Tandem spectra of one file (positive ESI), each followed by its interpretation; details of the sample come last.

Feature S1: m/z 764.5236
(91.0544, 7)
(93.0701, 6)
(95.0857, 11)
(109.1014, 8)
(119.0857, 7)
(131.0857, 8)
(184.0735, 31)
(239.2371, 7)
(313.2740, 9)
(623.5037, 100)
The ion is C43H75NO8P+. Likely class: Glycerophospholipids. Estimated probability 1.00. Retention time: 3185 s.
Peak assignments: 91.0544 = C7H7+ | 93.0701 = C7H9+ | 95.0857 = C7H11+ | 109.1014 = C8H13+ | 119.0857 = C9H11+ | 131.0857 = C10H11+ | 184.0735 = C5H15NO4P+ | 239.2371 = C16H31O+ | 313.2740 = C19H37O3+ | 623.5037 = C41H67O4+ loss of C2H8NO4P

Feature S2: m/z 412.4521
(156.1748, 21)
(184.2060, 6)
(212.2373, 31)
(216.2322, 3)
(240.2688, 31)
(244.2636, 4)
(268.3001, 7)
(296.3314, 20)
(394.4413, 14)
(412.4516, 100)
C27H58NO+; most likely C27H57NO as [M+H]+. No structure assigned. Likely class: Organonitrogen compounds. Estimated probability 0.88. Retention time: 3192 s.
Peak assignments: 156.1748 = C10H22N+ | 184.2060 = C12H26N+ | 212.2373 = C14H30N+ | 216.2322 = C13H30NO+ loss of C14H28 | 240.2688 = C16H34N+ loss of C11H24O | 244.2636 = C15H34NO+ loss of C12H24 | 268.3001 = C18H38N+ loss of C9H20O | 296.3314 = C20H42N+ loss of C7H16O | 394.4413 = C27H56N+ loss of H2O | 412.4516 = precursor

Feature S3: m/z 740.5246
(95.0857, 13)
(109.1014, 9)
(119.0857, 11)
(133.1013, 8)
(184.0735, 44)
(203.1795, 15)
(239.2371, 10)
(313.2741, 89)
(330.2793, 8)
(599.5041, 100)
The ion is C41H75NO8P+. Likely class: Glycerophospholipids. Estimated probability 1.00. Retention time: 3210 s.
Peak assignments: 95.0857 = C7H11+ | 109.1014 = C8H13+ | 119.0857 = C9H11+ | 133.1013 = C10H13+ | 184.0735 = C5H15NO4P+ | 203.1795 = C15H23+ | 239.2371 = C16H31O+ | 313.2741 = C19H37O3+ | 330.2793 = C22H36NO+ | 599.5041 = C39H67O4+ loss of C2H8NO4P

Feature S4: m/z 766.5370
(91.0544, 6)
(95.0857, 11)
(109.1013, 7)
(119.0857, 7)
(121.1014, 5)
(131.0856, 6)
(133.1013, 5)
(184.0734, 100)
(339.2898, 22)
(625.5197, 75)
The ion is C43H77NO8P+. Likely class: Glycerophospholipids. Estimated probability 1.00. Retention time: 3231 s.
Peak assignments: 91.0544 = C7H7+ | 95.0857 = C7H11+ | 109.1013 = C8H13+ | 119.0857 = C9H11+ | 121.1014 = C9H13+ | 131.0856 = C10H11+ | 133.1013 = C10H13+ | 184.0734 = C5H15NO4P+ | 339.2898 = C21H39O3+ | 625.5197 = C41H69O4+ loss of C2H8NO4P

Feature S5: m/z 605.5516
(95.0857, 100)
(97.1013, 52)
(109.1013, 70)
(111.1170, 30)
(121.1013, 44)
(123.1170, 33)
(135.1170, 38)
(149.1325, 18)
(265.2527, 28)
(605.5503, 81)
The ion is C39H73O4+. Likely class: Glycerolipids. Estimated probability 1.00. Retention time: 3236 s.
Peak assignments: 95.0857 = C7H11+ | 97.1013 = C7H13+ | 109.1013 = C8H13+ | 111.1170 = C8H15+ | 121.1013 = C9H13+ | 123.1170 = C9H15+ | 135.1170 = C10H15+ | 149.1325 = C11H17+ | 265.2527 = C18H33O+ | 605.5503 = precursor

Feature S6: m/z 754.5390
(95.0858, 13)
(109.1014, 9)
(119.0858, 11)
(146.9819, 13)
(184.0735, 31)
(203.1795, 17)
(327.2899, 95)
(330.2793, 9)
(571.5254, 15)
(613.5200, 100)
The ion is C42H77NO8P+. Likely class: Glycerophospholipids. Estimated probability 1.00. Retention time: 3322 s.
Peak assignments: 95.0858 = C7H11+ | 109.1014 = C8H13+ | 119.0858 = C9H11+ | 184.0735 = C5H15NO4P+ | 203.1795 = C15H23+ | 327.2899 = C20H39O3+ | 330.2793 = C22H36NO+ | 613.5200 = C40H69O4+ loss of C2H8NO4P

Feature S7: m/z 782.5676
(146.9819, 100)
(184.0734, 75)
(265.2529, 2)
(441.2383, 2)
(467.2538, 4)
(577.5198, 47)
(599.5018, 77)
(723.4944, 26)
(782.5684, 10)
Lipid PC 34:1 (C42H82NO8P, [M+Na]+); chains and positions are not fixed. Estimated probability 0.97. Retention time: 3389 s.
Peak assignments: 146.9819 = C2H5NaO4P+ | 467.2538 = C23H41NaO6P+ | 723.4944 = C39H73NaO8P+ loss of C3H9N | 782.5684 = precursor

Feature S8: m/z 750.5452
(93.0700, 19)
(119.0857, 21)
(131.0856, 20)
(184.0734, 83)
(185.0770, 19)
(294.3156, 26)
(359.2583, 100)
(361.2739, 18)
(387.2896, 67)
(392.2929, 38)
The ion is C43H77NO7P+. Likely class: Glycerophospholipids. Estimated probability 1.00. Retention time: 3410 s.
Peak assignments: 93.0700 = C7H9+ | 119.0857 = C9H11+ | 131.0856 = C10H11+ | 184.0734 = C5H15NO4P+ | 294.3156 = C20H40N+ | 359.2583 = C23H35O3+ | 361.2739 = C23H37O3+ | 387.2896 = C25H39O3+ | 392.2929 = C20H43NO4P+

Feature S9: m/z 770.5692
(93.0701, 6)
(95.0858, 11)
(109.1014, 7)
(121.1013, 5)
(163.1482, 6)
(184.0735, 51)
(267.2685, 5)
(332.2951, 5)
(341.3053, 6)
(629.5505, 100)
The ion is C43H81NO8P+. Likely class: Glycerophospholipids. Estimated probability 1.00. Retention time: 3462 s.
Peak assignments: 93.0701 = C7H9+ | 95.0858 = C7H11+ | 109.1014 = C8H13+ | 121.1013 = C9H13+ | 163.1482 = C12H19+ | 184.0735 = C5H15NO4P+ | 267.2685 = C18H35O+ | 332.2951 = C22H38NO+ | 341.3053 = C21H41O3+ | 629.5505 = C41H73O4+ loss of C2H8NO4P

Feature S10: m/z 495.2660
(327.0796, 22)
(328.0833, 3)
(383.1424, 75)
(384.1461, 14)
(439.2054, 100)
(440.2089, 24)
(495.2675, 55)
The ion is C30H40O4P+. Likely class: Organic phosphoric acids and derivatives. Estimated probability 1.00. Retention time: 3504 s.
Peak assignments: 327.0796 = C18H16O4P+ loss of C12H24 | 383.1424 = C22H24O4P+ loss of C8H16 | 439.2054 = C26H32O4P+ loss of C4H8 | 495.2675 = precursor

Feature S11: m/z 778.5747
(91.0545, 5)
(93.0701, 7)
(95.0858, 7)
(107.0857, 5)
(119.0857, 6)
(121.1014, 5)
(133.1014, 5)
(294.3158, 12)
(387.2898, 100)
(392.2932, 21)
The ion is C45H81NO7P+. Likely class: Glycerophospholipids. Estimated probability 1.00. Retention time: 3522 s.
Peak assignments: 91.0545 = C7H7+ | 93.0701 = C7H9+ | 95.0858 = C7H11+ | 107.0857 = C8H11+ | 119.0857 = C9H11+ | 121.1014 = C9H13+ | 133.1014 = C10H13+ | 294.3158 = C20H40N+ | 387.2898 = C25H39O3+

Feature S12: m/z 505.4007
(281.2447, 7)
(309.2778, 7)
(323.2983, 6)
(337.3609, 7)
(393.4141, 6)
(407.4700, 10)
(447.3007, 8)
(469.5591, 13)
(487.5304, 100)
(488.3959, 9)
No confident match or formula. Retention time: 3558 s.

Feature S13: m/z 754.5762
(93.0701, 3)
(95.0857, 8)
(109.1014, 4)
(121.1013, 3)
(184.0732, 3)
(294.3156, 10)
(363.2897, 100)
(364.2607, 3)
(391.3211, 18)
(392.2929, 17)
The ion is C43H81NO7P+. Likely class: Glycerophospholipids. Estimated probability 1.00. Retention time: 3570 s.
Peak assignments: 95.0857 = C7H11+ | 109.1014 = C8H13+ | 294.3156 = C20H40N+ | 363.2897 = C23H39O3+ | 391.3211 = C25H43O3+

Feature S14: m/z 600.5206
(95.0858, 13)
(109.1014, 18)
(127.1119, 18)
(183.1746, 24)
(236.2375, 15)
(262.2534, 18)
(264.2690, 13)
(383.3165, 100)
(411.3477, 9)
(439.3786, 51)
[M+NH4]+ of TG 32:0, C35H66O6 (rule-based lipid annotation). Retention time: 3575 s.
Peak assignments: 95.0858 = C7H11+ | 109.1014 = C8H13+ | 127.1119 = C8H15O+ | 183.1746 = C12H23O+ | 236.2375 = C16H30N+ | 262.2534 = C18H32N+ | 264.2690 = C18H34N+ | 383.3165 = C23H43O4+ | 411.3477 = C25H47O4+ loss of C10H23NO2 | 439.3786 = C27H51O4+ loss of C8H19NO2

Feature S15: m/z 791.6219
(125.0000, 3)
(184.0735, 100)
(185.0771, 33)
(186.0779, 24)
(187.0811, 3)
No annotation. Retention time: 3581 s.

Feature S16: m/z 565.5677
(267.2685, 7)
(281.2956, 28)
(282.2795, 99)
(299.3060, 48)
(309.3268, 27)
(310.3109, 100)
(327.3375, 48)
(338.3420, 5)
C36H73N2O2+; most likely C36H72N2O2 as [M+H]+. No structure assigned. Likely class: Fatty Acyls. Estimated probability 0.99. Retention time: 3600 s.
Peak assignments: 267.2685 = C18H35O+ | 281.2956 = C18H37N2+ | 282.2795 = C18H36NO+ | 299.3060 = C18H39N2O+ | 309.3268 = C20H41N2+ | 310.3109 = C20H40NO+ | 327.3375 = C20H43N2O+ | 338.3420 = C22H44NO+
Structure candidates for C36H72N2O2 [M+H]+, most likely first: N-[2-(hexadecanoylamino)ethyl]octadecanamide, CCCCCCCCCCCCCCCCCC(=O)NCCNC(=O)CCCCCCCCCCCCCCC (54%) | not listed (46%)

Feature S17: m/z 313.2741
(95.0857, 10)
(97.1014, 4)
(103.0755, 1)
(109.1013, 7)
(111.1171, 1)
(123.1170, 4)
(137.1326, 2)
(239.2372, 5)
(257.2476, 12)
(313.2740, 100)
The ion is C19H37O3+. Likely class: Glycerolipids. Estimated probability 1.00. Retention time: 3658 s.
Peak assignments: 95.0857 = C7H11+ | 97.1014 = C7H13+ | 103.0755 = C5H11O2+ | 109.1013 = C8H13+ | 111.1171 = C8H15+ | 123.1170 = C9H15+ loss of C10H22O3 | 137.1326 = C10H17+ loss of C9H20O3 | 239.2372 = C16H31O+ loss of C3H6O2 | 257.2476 = C16H33O2+ loss of C3H4O | 313.2740 = precursor

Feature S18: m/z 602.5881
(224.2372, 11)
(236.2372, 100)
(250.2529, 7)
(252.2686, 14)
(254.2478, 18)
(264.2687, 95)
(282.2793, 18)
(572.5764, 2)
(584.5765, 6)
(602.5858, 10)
Fragments are those of a ceramide. Mass fits Cer 40:2;O2, C40H77NO3, as [M+H-H2O]+. Only the total of carbons and double bonds is known. Retention time: 3694 s.
Peak assignments: 224.2372 = C15H30N+ | 236.2372 = C16H30N+ | 250.2529 = C17H32N+ | 252.2686 = C17H34N+ | 254.2478 = C16H32NO+ | 264.2687 = C18H34N+ | 282.2793 = C18H36NO+ | 584.5765 = C40H74NO+ loss of H2O | 602.5858 = precursor

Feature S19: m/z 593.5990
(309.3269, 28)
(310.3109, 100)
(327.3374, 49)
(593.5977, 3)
C38H77N2O2+; most likely C38H76N2O2 as [M+H]+. No structure assigned. Likely class: Fatty Acyls. Estimated probability 0.99. Retention time: 3747 s.
Peak assignments: 309.3269 = C20H41N2+ | 310.3109 = C20H40NO+ | 327.3374 = C20H43N2O+ | 593.5977 = precursor
Structure candidates for C38H76N2O2 [M+H]+, most likely first: CCCCCCCCCCCCCCCCCC(=O)NCCNC(=O)CCCCCCCCCCCCCCCCC (55%) | not listed (45%)

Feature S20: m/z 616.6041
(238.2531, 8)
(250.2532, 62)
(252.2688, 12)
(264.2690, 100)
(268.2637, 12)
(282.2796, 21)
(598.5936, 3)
ceramide; Cer 41:2;O2; C41H79NO3; [M+H-H2O]+. Retention time: 3753 s.
Peak assignments: 238.2531 = C16H32N+ | 250.2532 = C17H32N+ | 252.2688 = C17H34N+ | 264.2690 = C18H34N+ | 268.2637 = C17H34NO+ | 282.2796 = C18H36NO+

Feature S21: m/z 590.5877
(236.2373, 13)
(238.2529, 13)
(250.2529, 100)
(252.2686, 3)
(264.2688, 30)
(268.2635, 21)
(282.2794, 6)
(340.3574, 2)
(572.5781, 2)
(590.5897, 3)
The ion is C39H76NO2+. Likely class: Sphingolipids. Estimated probability 1.00. Retention time: 3759 s.
Peak assignments: 236.2373 = C16H30N+ | 238.2529 = C16H32N+ | 250.2529 = C17H32N+ | 264.2688 = C18H34N+ | 268.2635 = C17H34NO+ | 282.2794 = C18H36NO+ | 590.5897 = precursor

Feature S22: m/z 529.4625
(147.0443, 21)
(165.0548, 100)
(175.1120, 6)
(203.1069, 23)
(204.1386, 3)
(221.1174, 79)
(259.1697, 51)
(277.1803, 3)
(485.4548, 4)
C35H61O3+; most likely C35H60O3 as [M+H]+. No structure assigned. Likely class: Fatty Acyls. Estimated probability 0.99. Retention time: 3774 s.
Peak assignments: 147.0443 = C9H7O2+ | 165.0548 = C9H9O3+ | 175.1120 = C12H15O+ | 203.1069 = C13H15O2+ | 221.1174 = C13H17O3+ | 259.1697 = C17H23O2+
Structure candidates for C35H60O3 [M+H]+, most likely first: CCCCCCCCCCCCCCCCCCOC(=O)C=Cc1cc(C(C)(C)C)c(O)c(C(C)(C)C)c1 (53%) | not listed (47%)

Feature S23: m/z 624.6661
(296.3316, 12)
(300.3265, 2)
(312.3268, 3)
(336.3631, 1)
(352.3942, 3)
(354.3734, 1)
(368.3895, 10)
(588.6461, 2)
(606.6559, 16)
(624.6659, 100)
C41H86NO2+; most likely C41H85NO2 as [M+H]+. No structure assigned. Estimated probability 0.90. Retention time: 3776 s.
Peak assignments: 296.3316 = C20H42N+ | 300.3265 = C19H42NO+ | 312.3268 = C20H42NO+ | 352.3942 = C24H50N+ | 354.3734 = C23H48NO+ | 368.3895 = C24H50NO+ | 588.6461 = C41H82N+ loss of 2 H2O | 606.6559 = C41H84NO+ loss of H2O | 624.6659 = precursor

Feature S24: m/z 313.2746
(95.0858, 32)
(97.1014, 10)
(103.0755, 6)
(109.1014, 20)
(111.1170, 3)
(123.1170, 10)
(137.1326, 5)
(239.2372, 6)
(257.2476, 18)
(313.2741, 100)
The ion is C19H37O3+. Likely class: Glycerolipids. Estimated probability 1.00. Retention time: 3789 s.
Peak assignments: 95.0858 = C7H11+ | 97.1014 = C7H13+ | 103.0755 = C5H11O2+ | 109.1014 = C8H13+ | 111.1170 = C8H15+ | 123.1170 = C9H15+ loss of C10H22O3 | 137.1326 = C10H17+ loss of C9H20O3 | 239.2372 = C16H31O+ loss of C3H6O2 | 257.2476 = C16H33O2+ loss of C3H4O | 313.2741 = precursor

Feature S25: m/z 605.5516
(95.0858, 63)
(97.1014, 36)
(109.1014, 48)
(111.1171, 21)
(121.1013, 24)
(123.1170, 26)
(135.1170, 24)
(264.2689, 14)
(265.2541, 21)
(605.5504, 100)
The ion is C39H73O4+. Likely class: Glycerolipids. Estimated probability 1.00. Retention time: 3796 s.
Peak assignments: 95.0858 = C7H11+ | 97.1014 = C7H13+ | 109.1014 = C8H13+ | 111.1171 = C8H15+ | 121.1013 = C9H13+ | 123.1170 = C9H15+ | 135.1170 = C10H15+ | 265.2541 = C18H33O+ | 605.5504 = precursor

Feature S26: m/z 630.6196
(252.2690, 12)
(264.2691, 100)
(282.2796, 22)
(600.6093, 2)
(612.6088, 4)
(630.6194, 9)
The ion is C42H80NO2+. Likely class: Sphingolipids. Estimated probability 1.00. Retention time: 3805 s.
Peak assignments: 252.2690 = C17H34N+ | 264.2691 = C18H34N+ | 282.2796 = C18H36NO+ | 612.6088 = C42H78NO+ loss of H2O | 630.6194 = precursor

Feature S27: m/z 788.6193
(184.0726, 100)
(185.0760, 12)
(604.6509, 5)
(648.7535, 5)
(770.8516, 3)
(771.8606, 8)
Lipid: PC 36:1 (C44H86NO8P, [M+H]+). Retention time: 3814 s.
Peak assignments: 184.0726 = C5H15NO4P+

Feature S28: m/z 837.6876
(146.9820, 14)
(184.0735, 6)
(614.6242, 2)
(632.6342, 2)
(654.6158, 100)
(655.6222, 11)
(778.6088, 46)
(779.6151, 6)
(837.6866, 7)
C47H95N2NaO6P+; most likely C47H95N2O6P as [M+Na]+. No structure assigned. Likely class: Sphingolipids. Estimated probability 0.99. Retention time: 3820 s.
Peak assignments: 146.9820 = C2H5NaO4P+ | 778.6088 = C44H86NNaO6P+ loss of C3H9N | 837.6866 = precursor

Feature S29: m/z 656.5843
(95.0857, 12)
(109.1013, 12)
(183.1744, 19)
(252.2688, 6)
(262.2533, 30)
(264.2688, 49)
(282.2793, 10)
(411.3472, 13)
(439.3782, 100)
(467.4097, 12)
The ion is C39H78NO6+. Likely class: Glycerolipids. Estimated probability 1.00. Retention time: 3833 s.
Peak assignments: 95.0857 = C7H11+ | 109.1013 = C8H13+ | 183.1744 = C12H23O+ | 252.2688 = C17H34N+ | 262.2533 = C18H32N+ | 264.2688 = C18H34N+ | 282.2793 = C18H36NO+ | 411.3472 = C25H47O4+ | 439.3782 = C27H51O4+ | 467.4097 = C29H55O4+ loss of C10H23NO2

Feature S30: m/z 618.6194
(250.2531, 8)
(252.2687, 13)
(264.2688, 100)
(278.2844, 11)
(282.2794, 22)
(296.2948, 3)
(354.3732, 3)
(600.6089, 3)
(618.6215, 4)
Lipid: Cer 18:1;O2/23:0 (C41H81NO3, [M+H-H2O]+). Retention time: 3862 s.
Peak assignments: 250.2531 = C17H32N+ | 252.2687 = C17H34N+ | 264.2688 = C18H34N+ | 278.2844 = C19H36N+ | 282.2794 = C18H36NO+ | 618.6215 = precursor

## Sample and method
Organism or sample type: Homo sapiens
Acquired on: LTQ Orbitrap Velos
Study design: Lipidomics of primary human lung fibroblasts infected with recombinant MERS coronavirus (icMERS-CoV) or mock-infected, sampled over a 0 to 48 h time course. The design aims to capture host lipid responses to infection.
Treatment: icMERS-CoV infection
Time: 0 h
Method: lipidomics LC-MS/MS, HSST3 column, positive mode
Material: primary lung fibroblasts
Project: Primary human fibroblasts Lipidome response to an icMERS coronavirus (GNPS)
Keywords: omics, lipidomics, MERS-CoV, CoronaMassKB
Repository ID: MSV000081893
